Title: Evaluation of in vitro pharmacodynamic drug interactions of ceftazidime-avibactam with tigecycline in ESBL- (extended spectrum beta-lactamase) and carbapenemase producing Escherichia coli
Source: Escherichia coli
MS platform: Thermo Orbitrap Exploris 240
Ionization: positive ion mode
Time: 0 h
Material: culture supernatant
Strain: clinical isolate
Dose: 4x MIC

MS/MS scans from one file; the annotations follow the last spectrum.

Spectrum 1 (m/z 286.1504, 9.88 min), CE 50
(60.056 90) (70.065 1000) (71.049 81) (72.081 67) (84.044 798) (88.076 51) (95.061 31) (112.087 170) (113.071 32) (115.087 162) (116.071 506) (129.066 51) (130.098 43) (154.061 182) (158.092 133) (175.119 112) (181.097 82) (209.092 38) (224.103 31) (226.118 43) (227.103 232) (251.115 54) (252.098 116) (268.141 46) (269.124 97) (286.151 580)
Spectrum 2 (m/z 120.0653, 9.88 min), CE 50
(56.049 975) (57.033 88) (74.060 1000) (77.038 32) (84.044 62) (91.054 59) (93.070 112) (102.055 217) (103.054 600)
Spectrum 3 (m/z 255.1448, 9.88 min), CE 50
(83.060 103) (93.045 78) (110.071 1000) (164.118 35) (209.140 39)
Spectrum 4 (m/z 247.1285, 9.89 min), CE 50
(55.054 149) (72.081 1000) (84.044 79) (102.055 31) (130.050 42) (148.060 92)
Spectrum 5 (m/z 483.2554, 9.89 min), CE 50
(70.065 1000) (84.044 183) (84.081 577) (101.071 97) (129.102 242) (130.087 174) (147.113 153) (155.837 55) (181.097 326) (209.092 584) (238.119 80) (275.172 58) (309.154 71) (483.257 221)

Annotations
1 (286.1504): C11H20N5O4+; most likely C11H19N5O4 as [M+H]+. No structure assigned.
Peak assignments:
  70.065 C4H8N+
  71.049 C4H7O+
  72.081 C4H10N+
  84.044 C4H6NO+
  88.076 C4H10NO+
  112.087 C5H10N3+
  115.087 C5H11N2O+
  116.071 C5H10NO2+
  129.066 C5H9N2O2+
  130.098 C5H12N3O+
  154.061 C6H8N3O2+
  158.092 C6H12N3O2+
  175.119 C6H15N4O2+
  181.097 C9H13N2O2+
  226.118 C10H16N3O3+
  227.103 C10H15N2O4+
  269.124 C11H17N4O4+
  286.151 C11H20N5O4+ precursor
Ranked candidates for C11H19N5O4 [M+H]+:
  NC(N)=NCCCC(NC(=O)C1CCC(=O)N1)C(=O)O, p=17%
  not listed, p=83%
2 (120.0653): Level 2: threonine | C4H9NO3 | [M+H]+ | CC(O)C(N)C(=O)O.
Peak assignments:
  56.049 C3H6N+
  57.033 C3H5O+
  74.060 C3H8NO+
  84.044 C4H6NO+
  102.055 C4H8NO2+
3 (255.1448): Tentative: histidyl-dl-valine (C11H18N4O3, [M+H]+), CC(C)C(NC(=O)C(N)Cc1cnc[nH]1)C(=O)O, or a close isomer.
Peak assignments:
  83.060 C4H7N2+
  93.045 C5H5N2+
  110.071 C5H8N3+
  164.118 C9H14N3+
  209.140 C10H17N4O+
4 (247.1285): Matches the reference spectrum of Val-Glu. Formula C10H18N2O5, ion [M+H]+, structure CC(C)C(N)C(=O)NC(CCC(=O)O)C(=O)O.
Peak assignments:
  55.054 C4H7+
  72.081 C4H10N+ valine immonium
  84.044 C4H6NO+
  102.055 C4H8NO2+
  130.050 C5H8NO3+
  148.060 C5H10NO4+ (piece *NC(CCC(=O)O)C(=O)O)
5 (483.2554): C21H35N6O7+; most likely C21H34N6O7 as [M+H]+. No structure assigned. Estimated probability 0.96.
Peak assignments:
  70.065 C4H8N+
  84.044 C4H6NO+
  84.081 C5H10N+
  101.071 C4H9N2O+
  129.102 C6H13N2O+
  130.087 C6H12NO2+
  147.113 C6H15N2O2+
  181.097 C9H13N2O2+
  209.092 C10H13N2O3+
  238.119 C11H16N3O3+
  483.257 C21H35N6O7+ precursor
Ranked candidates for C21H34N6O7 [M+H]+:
  CC(NC(=O)CNC(=O)C1CCCN1C(=O)C1CCC(=O)N1)C(=O)NC(CCCCN)C(=O)O (in silico), p=21%
  not listed, p=79%
